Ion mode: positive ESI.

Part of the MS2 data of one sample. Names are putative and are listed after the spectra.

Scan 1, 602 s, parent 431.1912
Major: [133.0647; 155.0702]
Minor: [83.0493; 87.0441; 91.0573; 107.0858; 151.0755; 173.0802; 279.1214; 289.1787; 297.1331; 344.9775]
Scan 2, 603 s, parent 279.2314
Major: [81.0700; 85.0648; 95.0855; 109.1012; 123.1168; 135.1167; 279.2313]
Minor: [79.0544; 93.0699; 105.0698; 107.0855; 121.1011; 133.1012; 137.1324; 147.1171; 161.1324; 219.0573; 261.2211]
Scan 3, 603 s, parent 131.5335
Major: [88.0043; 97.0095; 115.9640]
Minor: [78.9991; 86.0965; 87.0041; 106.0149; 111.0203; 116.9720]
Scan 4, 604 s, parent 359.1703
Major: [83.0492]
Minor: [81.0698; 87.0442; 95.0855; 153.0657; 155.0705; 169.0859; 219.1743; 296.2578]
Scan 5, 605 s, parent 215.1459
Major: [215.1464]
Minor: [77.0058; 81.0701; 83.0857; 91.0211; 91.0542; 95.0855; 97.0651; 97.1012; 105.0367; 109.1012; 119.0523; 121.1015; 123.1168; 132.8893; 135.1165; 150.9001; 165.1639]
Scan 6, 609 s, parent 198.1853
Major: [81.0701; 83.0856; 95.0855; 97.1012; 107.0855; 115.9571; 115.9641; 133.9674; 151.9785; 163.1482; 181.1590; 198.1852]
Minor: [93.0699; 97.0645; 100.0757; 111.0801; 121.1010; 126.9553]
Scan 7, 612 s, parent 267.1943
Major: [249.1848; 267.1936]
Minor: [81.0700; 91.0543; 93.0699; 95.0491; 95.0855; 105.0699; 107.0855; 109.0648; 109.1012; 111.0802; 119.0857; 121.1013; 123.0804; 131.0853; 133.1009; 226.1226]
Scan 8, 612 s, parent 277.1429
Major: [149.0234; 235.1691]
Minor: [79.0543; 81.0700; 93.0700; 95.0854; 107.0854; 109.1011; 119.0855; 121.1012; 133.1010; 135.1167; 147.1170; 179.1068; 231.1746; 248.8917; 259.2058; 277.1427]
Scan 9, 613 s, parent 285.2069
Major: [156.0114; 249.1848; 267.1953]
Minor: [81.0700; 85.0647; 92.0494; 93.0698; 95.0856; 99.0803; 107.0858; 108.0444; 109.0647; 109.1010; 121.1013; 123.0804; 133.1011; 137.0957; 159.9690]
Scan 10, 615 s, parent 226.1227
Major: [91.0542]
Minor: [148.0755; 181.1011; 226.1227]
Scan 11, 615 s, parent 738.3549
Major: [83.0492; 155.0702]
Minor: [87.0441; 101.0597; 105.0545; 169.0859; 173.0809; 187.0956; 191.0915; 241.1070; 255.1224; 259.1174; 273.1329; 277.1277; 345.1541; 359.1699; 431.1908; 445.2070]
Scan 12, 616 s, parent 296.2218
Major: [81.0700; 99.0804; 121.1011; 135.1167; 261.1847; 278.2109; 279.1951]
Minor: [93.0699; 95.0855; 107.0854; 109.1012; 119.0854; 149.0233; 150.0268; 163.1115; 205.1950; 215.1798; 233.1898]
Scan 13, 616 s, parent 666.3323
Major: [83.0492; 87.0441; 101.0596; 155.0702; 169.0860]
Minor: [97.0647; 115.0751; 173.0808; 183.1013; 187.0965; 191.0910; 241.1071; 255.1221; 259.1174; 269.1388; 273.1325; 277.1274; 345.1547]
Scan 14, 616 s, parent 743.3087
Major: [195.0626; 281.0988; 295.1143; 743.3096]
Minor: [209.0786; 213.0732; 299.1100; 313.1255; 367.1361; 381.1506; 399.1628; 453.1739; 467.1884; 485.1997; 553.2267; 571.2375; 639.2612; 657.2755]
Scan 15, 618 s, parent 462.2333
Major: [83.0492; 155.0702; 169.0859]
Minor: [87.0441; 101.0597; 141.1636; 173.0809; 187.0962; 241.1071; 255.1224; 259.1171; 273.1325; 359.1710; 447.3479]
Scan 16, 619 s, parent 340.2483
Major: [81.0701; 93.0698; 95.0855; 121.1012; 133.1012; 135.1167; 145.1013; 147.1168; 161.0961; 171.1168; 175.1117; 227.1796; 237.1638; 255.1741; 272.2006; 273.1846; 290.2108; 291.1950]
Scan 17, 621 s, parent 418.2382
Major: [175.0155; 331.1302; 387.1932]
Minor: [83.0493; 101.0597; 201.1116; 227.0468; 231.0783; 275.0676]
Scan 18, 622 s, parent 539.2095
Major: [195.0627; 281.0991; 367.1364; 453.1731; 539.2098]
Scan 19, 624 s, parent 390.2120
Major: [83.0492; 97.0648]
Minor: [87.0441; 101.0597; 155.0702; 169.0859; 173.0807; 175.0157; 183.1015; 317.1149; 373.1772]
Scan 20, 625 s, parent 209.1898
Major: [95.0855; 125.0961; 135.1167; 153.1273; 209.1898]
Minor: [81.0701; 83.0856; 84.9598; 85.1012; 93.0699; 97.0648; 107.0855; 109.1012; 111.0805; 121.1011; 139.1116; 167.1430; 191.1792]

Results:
1 (431.1912): C20H31O10+; most likely C20H30O10 as [M+H]+. No structure assigned. This ion alone may not settle the call.
Fragment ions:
  155.0702: C8H11O3+
  133.0647: C9H9O+
  87.0441: C4H7O2+
2 (279.2314): [M+H]+ of C18H30O2. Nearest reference: FA 18:3; the fit is partial.
Fragment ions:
  279.2313: C18H31O2+ precursor
  261.2211: C18H29O+ (loss of H2O)
  161.1324: C12H17+ (loss of C6H14O2)
  147.1171: C11H15+ (loss of C7H16O2)
  137.1324: C10H17+ (loss of C8H14O2)
  135.1167: C10H15+ (loss of C8H16O2)
  133.1012: C10H13+ (loss of C8H18O2)
  123.1168: C9H15+ (loss of C9H16O2)
  121.1011: C9H13+ (loss of C9H18O2)
  109.1012: C8H13+ (loss of C10H18O2)
  107.0855: C8H11+ (loss of C10H20O2)
  105.0698: C8H9+ (loss of C10H22O2)
  95.0855: C7H11+ (loss of C11H20O2)
  93.0699: C7H9+ (loss of C11H22O2)
  81.0700: C6H9+ (loss of C12H22O2)
  79.0544: C6H7+
3 (131.5335): Not annotated.
4 (359.1703): Ion formula C17H27O8+; adduct and structure open. This ion alone may not settle the call.
Fragment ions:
  219.1743: C15H23O+ (loss of C2H4O7)
  169.0859: C9H13O3+ (loss of C8H14O5)
  155.0705: C8H11O3+
  95.0855: C7H11+
  87.0442: C4H7O2+
  83.0492: C5H7O+
5 (215.1459): C12H23OS+; most likely C12H22OS as [M+H]+. No structure assigned.
Fragment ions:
  215.1464: C12H23OS+ precursor
  165.1639: C12H21+ (loss of H2OS)
  135.1165: C10H15+ (loss of C2H8OS)
  123.1168: C9H15+ (loss of C3H8OS)
  121.1015: C9H13+ (loss of C3H10OS)
  119.0523: C5H11OS+ (loss of C7H12)
  109.1012: C8H13+ (loss of C4H10OS)
  105.0367: C4H9OS+ (loss of C8H14)
  97.1012: C7H13+ (loss of C5H10OS)
  97.0651: C6H9O+ (loss of C6H14S)
  95.0855: C7H11+ (loss of C5H12OS)
  91.0542: C7H7+ (loss of C5H16OS)
  91.0211: C3H7OS+ (loss of C9H16)
  83.0857: C6H11+ (loss of C6H12OS)
  81.0701: C6H9+ (loss of C6H14OS)
  77.0058: C2H5OS+ (loss of C10H18)
6 (198.1853): Ion formula C12H24NO+; adduct and structure open.
Fragment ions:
  198.1852: C12H24NO+ precursor
  181.1590: C12H21O+ (loss of NH3)
  163.1482: C12H19+ (loss of H2O + NH3)
  121.1010: C9H13+ (loss of C3H11NO)
  111.0801: C7H11O+ (loss of C5H13N)
  107.0855: C8H11+ (loss of C4H13NO)
  100.0757: C5H10NO+ (loss of C7H14)
  97.1012: C7H13+ (loss of C5H11NO)
  97.0645: C6H9O+ (loss of C6H15N)
  95.0855: C7H11+ (loss of C5H13NO)
  93.0699: C7H9+ (loss of C5H15NO)
  83.0856: C6H11+ (loss of C6H13NO)
  81.0701: C6H9+ (loss of C6H15NO)
7 (267.1943): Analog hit: FA 18:2;O3 | [M+H-2H2O]+ | delta -26.0157 | -C2H2. Ion formula C16H27O3+. The formula is firmer than the structure. Co-elutes with 9, which gives this ion as a fragment: possibly formed in the source.
Fragment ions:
  267.1936: C16H27O3+ precursor
  249.1848: C16H25O2+ (loss of H2O)
  133.1009: C10H13+ (loss of C6H14O3)
  131.0853: C10H11+ (loss of C6H16O3)
  123.0804: C8H11O+ (loss of C8H16O2)
  121.1013: C9H13+ (loss of C7H14O3)
  119.0857: C9H11+ (loss of C7H16O3)
  111.0802: C7H11O+ (loss of C9H16O2)
  109.1012: C8H13+ (loss of C8H14O3)
  109.0648: C7H9O+ (loss of C9H18O2)
  107.0855: C8H11+ (loss of C8H16O3)
  105.0699: C8H9+ (loss of C8H18O3)
  95.0855: C7H11+ (loss of C9H16O3)
  95.0491: C6H7O+ (loss of C10H20O2)
  93.0699: C7H9+ (loss of C9H18O3)
  91.0543: C7H7+ (loss of C9H20O3)
  81.0700: C6H9+ (loss of C10H18O3)
8 (277.1429): Ion formula C16H21O4+; adduct and structure open.
Fragment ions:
  277.1427: C16H21O4+ precursor
  149.0234: C8H5O3+ (loss of C8H16O)
  135.1167: C10H15+ (loss of C6H6O4)
  121.1012: C9H13+ (loss of C7H8O4)
  93.0700: C7H9+ (loss of C9H12O4)
9 (285.2069): Ion formula C16H29O4+; adduct and structure open.
Fragment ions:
  267.1953: C16H27O3+ (loss of H2O)
  249.1848: C16H25O2+ (loss of 2 H2O)
  137.0957: C9H13O+ (loss of C7H16O3)
  133.1011: C10H13+ (loss of C6H16O4)
  123.0804: C8H11O+ (loss of C8H18O3)
  121.1013: C9H13+ (loss of C7H16O4)
  109.1010: C8H13+ (loss of C8H16O4)
  109.0647: C7H9O+ (loss of C9H20O3)
  107.0858: C8H11+ (loss of C8H18O4)
  99.0803: C6H11O+ (loss of C10H18O3)
  95.0856: C7H11+ (loss of C9H18O4)
  93.0698: C7H9+ (loss of C9H20O4)
  85.0647: C5H9O+
  81.0700: C6H9+
10 (226.1227): Ion formula C15H16NO+; adduct and structure open.
Fragment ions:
  226.1227: C15H16NO+ precursor
  181.1011: C14H13+ (loss of CH3NO)
  148.0755: C9H10NO+ (loss of C6H6)
  91.0542: C7H7+ (loss of C8H9NO)
11 (738.3549): C33H56NO17+; most likely C33H52O17 as [M+NH4]+. No structure assigned.
Fragment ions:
  359.1699: C17H27O8+
  345.1541: C16H25O8+
  273.1329: C13H21O6+
  259.1174: C12H19O6+
  255.1224: C13H19O5+
  241.1070: C12H17O5+
  191.0915: C8H15O5+
  173.0809: C8H13O4+
  169.0859: C9H13O3+
  155.0702: C8H11O3+
  101.0597: C5H9O2+
  87.0441: C4H7O2+
  83.0492: C5H7O+
12 (296.2218): Ion formula C17H30NO3+; adduct and structure open.
Fragment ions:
  279.1951: C17H27O3+ (loss of NH3)
  278.2109: C17H28NO2+ (loss of H2O)
  261.1847: C17H25O2+ (loss of H2O + NH3)
  233.1898: C16H25O+ (loss of CH5NO2)
  215.1798: C16H23+ (loss of CH7NO3)
  205.1950: C15H25+ (loss of C2H5NO3)
  163.1115: C11H15O+ (loss of C6H15NO2)
  135.1167: C10H15+ (loss of C7H15NO3)
  121.1011: C9H13+ (loss of C8H17NO3)
  119.0854: C9H11+ (loss of C8H19NO3)
  109.1012: C8H13+ (loss of C9H17NO3)
  107.0854: C8H11+ (loss of C9H19NO3)
  99.0804: C6H11O+ (loss of C11H19NO2)
  95.0855: C7H11+
  93.0699: C7H9+
  81.0700: C6H9+
13 (666.3323): C30H52NO15+; most likely C30H48O15 as [M+NH4]+. No structure assigned.
Fragment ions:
  345.1547: C16H25O8+
  273.1325: C13H21O6+
  259.1174: C12H19O6+
  255.1221: C13H19O5+
  241.1071: C12H17O5+
  191.0910: C8H15O5+
  183.1013: C10H15O3+
  173.0808: C8H13O4+
  169.0860: C9H13O3+
  155.0702: C8H11O3+
  115.0751: C6H11O2+
  101.0596: C5H9O2+
  97.0647: C6H9O+
  87.0441: C4H7O2+
  83.0492: C5H7O+
14 (743.3087): C33H52NaO17+; most likely C33H52O17 as [M+Na]+. No structure assigned.
Fragment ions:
  743.3096: C33H52NaO17+ precursor
  639.2612: C29H44NaO14+ (loss of C4H8O3)
  467.1884: C21H32NaO10+
  399.1628: C17H28NaO9+
  381.1506: C17H26NaO8+
  367.1361: C16H24NaO8+
  313.1255: C13H22NaO7+
  299.1100: C12H20NaO7+
  295.1143: C13H20NaO6+
  281.0988: C12H18NaO6+
  213.0732: C8H14NaO5+
  209.0786: C9H14NaO4+
  195.0626: C8H12NaO4+
Chance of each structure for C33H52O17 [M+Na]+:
  COC(=O)CC(C)OC(=O)CC(C)OC(=O)CC(C)OC(=O)CC(C)OC(=O)CC(C)OC(=O)CC(C)OC(=O)CC(C)OC(=O)CC(C)O (in silico) (0.16)
  none of these (0.84)
15 (462.2333): Tentative composition C21H36NO10+.
Fragment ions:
  173.0809: C8H13O4+
  169.0859: C9H13O3+
  155.0702: C8H11O3+
  101.0597: C5H9O2+
  87.0441: C4H7O2+
  83.0492: C5H7O+
16 (340.2483): Ion formula C19H34NO4+; adduct and structure open.
Fragment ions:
  291.1950: C18H27O3+ (loss of CH7NO)
  290.2108: C18H28NO2+ (loss of CH6O2)
  273.1846: C18H25O2+ (loss of CH9NO2)
  272.2006: C18H26NO+ (loss of CH8O3)
  255.1741: C18H23O+ (loss of CH11NO3)
  237.1638: C18H21+ (loss of CH13NO4)
  227.1796: C17H23+ (loss of C2H11NO4)
  175.1117: C12H15O+ (loss of C7H19NO3)
  171.1168: C13H15+ (loss of C6H19NO4)
  161.0961: C11H13O+ (loss of C8H21NO3)
  147.1168: C11H15+ (loss of C8H19NO4)
  145.1013: C11H13+ (loss of C8H21NO4)
  135.1167: C10H15+
  133.1012: C10H13+
  121.1012: C9H13+
  95.0855: C7H11+
  93.0698: C7H9+
  81.0701: C6H9+
17 (418.2382): Unassigned.
18 (539.2095): Ion formula C24H36NaO12+; adduct and structure open.
Fragment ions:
  539.2098: C24H36NaO12+ precursor
  453.1731: C20H30NaO10+ (loss of C4H6O2)
  367.1364: C16H24NaO8+ (loss of C8H12O4)
  281.0991: C12H18NaO6+
  195.0627: C8H12NaO4+
19 (390.2120): C18H32NO8+; most likely C18H28O8 as [M+NH4]+. No structure assigned. Class: Carboxylic acids and derivatives.
Fragment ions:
  183.1015: C10H15O3+
  173.0807: C8H13O4+
  169.0859: C9H13O3+
  155.0702: C8H11O3+
  101.0597: C5H9O2+
  97.0648: C6H9O+
  87.0441: C4H7O2+
  83.0492: C5H7O+
20 (209.1898): Ion formula C14H25O+; adduct and structure open.
Fragment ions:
  209.1898: C14H25O+ precursor
  191.1792: C14H23+ (loss of H2O)
  167.1430: C11H19O+ (loss of C3H6)
  153.1273: C10H17O+ (loss of C4H8)
  139.1116: C9H15O+ (loss of C5H10)
  135.1167: C10H15+ (loss of C4H10O)
  125.0961: C8H13O+ (loss of C6H12)
  121.1011: C9H13+ (loss of C5H12O)
  111.0805: C7H11O+ (loss of C7H14)
  109.1012: C8H13+ (loss of C6H12O)
  107.0855: C8H11+ (loss of C6H14O)
  97.0648: C6H9O+ (loss of C8H16)
  95.0855: C7H11+ (loss of C7H14O)
  93.0699: C7H9+ (loss of C7H16O)
  85.1012: C6H13+ (loss of C8H12O)
  83.0856: C6H11+ (loss of C8H14O)
  81.0701: C6H9+ (loss of C8H16O)
Chance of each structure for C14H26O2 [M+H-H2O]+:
  2,4,7,9-Tetramethyl-5-decyne-4,7-diol, CC(C)CC(C)(O)C#CC(C)(O)CC(C)C (0.30)
  none of these (0.70)
